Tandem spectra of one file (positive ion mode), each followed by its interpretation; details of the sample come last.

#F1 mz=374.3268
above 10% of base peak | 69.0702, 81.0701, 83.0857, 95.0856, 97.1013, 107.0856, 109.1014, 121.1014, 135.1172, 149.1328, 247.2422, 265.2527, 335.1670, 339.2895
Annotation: Likely formula C21H40O4 ([M+NH4]+, ion C21H44NO4+). (p = 1.00). Elutes at 6.7 min.
Peak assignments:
- 339.2895 C21H39O3+
- 265.2527 C18H33O+
- 247.2422 C18H31+
- 149.1328 C11H17+
- 135.1172 C10H15+
- 121.1014 C9H13+
- 109.1014 C8H13+
- 107.0856 C8H11+
- 97.1013 C7H13+
- 95.0856 C7H11+
- 83.0857 C6H11+
- 81.0701 C6H9+
- 69.0702 C5H9+

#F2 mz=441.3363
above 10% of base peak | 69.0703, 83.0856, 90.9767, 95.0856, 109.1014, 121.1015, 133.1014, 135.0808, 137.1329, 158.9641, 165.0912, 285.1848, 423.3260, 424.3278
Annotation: Composition C29H45O3+; not identified further. (p = 0.98). Elutes at 6.8 min.
Peak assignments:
- 423.3260 C29H43O2+
- 285.1848 C19H25O2+
- 165.0912 C10H13O2+
- 137.1329 C10H17+
- 135.0808 C9H11O+
- 133.1014 C10H13+
- 121.1015 C9H13+
- 109.1014 C8H13+
- 95.0856 C7H11+
- 83.0856 C6H11+
- 69.0703 C5H9+

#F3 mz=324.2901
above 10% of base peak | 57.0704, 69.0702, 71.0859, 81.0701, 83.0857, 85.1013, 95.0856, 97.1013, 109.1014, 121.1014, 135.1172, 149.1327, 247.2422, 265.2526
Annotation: Composition C20H38NO2+; not identified further. (p = 0.98). Elutes at 7.0 min.
Peak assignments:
- 265.2526 C18H33O+
- 247.2422 C18H31+
- 149.1327 C11H17+
- 135.1172 C10H15+
- 121.1014 C9H13+
- 109.1014 C8H13+
- 97.1013 C7H13+
- 95.0856 C7H11+
- 85.1013 C6H13+
- 83.0857 C6H11+
- 81.0701 C6H9+
- 71.0859 C5H11+
- 69.0702 C5H9+
- 57.0704 C4H9+

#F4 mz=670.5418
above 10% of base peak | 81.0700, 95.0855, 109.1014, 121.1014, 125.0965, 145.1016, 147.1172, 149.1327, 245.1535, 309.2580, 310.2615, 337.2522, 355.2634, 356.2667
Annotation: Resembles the [M+NH4]+ spectrum of *OC1CCC2(C)C(CCC3C2CC(=O)C2(C)C(C(C)CCC(=O)O)CCC32)C1 with * = one 18:1 acyl chain (m/z 672.5562); the precursor differs by -H2. Formula C42H68O5, [M+NH4]+. Probably two fewer hydrogens (one more ring or double bond); the site is not known. The link is tentative. Elutes at 7.1 min.
Peak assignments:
- 355.2634 C24H35O2+
- 337.2522 C24H33O+
- 309.2580 C23H33+
- 245.1535 C16H21O2+
- 149.1327 C11H17+
- 147.1172 C11H15+
- 145.1016 C11H13+
- 125.0965 C8H13O+
- 121.1014 C9H13+
- 109.1014 C8H13+
- 95.0855 C7H11+
- 81.0700 C6H9+

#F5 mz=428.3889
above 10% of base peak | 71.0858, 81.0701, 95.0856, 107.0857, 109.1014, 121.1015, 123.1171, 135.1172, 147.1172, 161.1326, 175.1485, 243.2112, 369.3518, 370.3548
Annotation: Ion formula probably C29H50NO+. (p = 0.60). Elutes at 7.5 min.
Peak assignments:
- 369.3518 C27H45+
- 243.2112 C18H27+
- 175.1485 C13H19+
- 161.1326 C12H17+
- 147.1172 C11H15+
- 135.1172 C10H15+
- 123.1171 C9H15+
- 121.1015 C9H13+
- 109.1014 C8H13+
- 107.0857 C8H11+
- 95.0856 C7H11+
- 81.0701 C6H9+
- 71.0858 C5H11+

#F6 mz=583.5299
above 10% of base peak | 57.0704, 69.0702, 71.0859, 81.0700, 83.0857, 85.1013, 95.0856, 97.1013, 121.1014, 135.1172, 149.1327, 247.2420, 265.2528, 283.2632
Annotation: Composition C36H71O5+; not identified further. (p = 0.93). Elutes at 7.6 min.
Peak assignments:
- 283.2632 C18H35O2+
- 265.2528 C18H33O+
- 247.2420 C18H31+
- 149.1327 C11H17+
- 135.1172 C10H15+
- 121.1014 C9H13+
- 97.1013 C7H13+
- 95.0856 C7H11+
- 85.1013 C6H13+
- 83.0857 C6H11+
- 81.0700 C6H9+
- 71.0859 C5H11+
- 69.0702 C5H9+
- 57.0704 C4H9+

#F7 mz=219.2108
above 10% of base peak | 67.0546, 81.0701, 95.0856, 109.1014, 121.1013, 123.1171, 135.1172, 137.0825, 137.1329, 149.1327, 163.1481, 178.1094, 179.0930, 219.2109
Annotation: Composition C16H27+; not identified further. (p = 1.00). Elutes at 8.0 min.
Peak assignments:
- 219.2109 C16H27+ (precursor)
- 163.1481 C12H19+
- 149.1327 C11H17+
- 137.1329 C10H17+
- 135.1172 C10H15+
- 123.1171 C9H15+
- 121.1013 C9H13+
- 109.1014 C8H13+
- 95.0856 C7H11+
- 81.0701 C6H9+
- 67.0546 C5H7+

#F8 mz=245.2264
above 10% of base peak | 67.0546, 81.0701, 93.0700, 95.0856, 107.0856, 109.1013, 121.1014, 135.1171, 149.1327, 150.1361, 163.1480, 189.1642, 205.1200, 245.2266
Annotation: Composition C18H29+; not identified further. (p = 1.00). Elutes at 8.0 min.
Peak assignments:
- 245.2266 C18H29+ (precursor)
- 189.1642 C14H21+
- 163.1480 C12H19+
- 149.1327 C11H17+
- 135.1171 C10H15+
- 121.1014 C9H13+
- 109.1013 C8H13+
- 107.0856 C8H11+
- 95.0856 C7H11+
- 93.0700 C7H9+
- 81.0701 C6H9+
- 67.0546 C5H7+

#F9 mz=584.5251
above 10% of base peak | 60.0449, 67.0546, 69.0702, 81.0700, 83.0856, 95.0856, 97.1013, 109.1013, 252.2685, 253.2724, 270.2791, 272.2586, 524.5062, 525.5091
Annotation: Likely formula C35H69NO5 ([M+H]+, ion C35H70NO5+). (p = 0.99). Elutes at 8.0 min.
Peak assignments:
- 272.2586 C16H34NO2+
- 270.2791 C17H36NO+
- 252.2685 C17H34N+
- 109.1013 C8H13+
- 97.1013 C7H13+
- 95.0856 C7H11+
- 83.0856 C6H11+
- 81.0700 C6H9+
- 69.0702 C5H9+
- 67.0546 C5H7+
- 60.0449 C2H6NO+

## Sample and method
Source: Homo sapiens
Mass spectrometer: Q Exactive
Study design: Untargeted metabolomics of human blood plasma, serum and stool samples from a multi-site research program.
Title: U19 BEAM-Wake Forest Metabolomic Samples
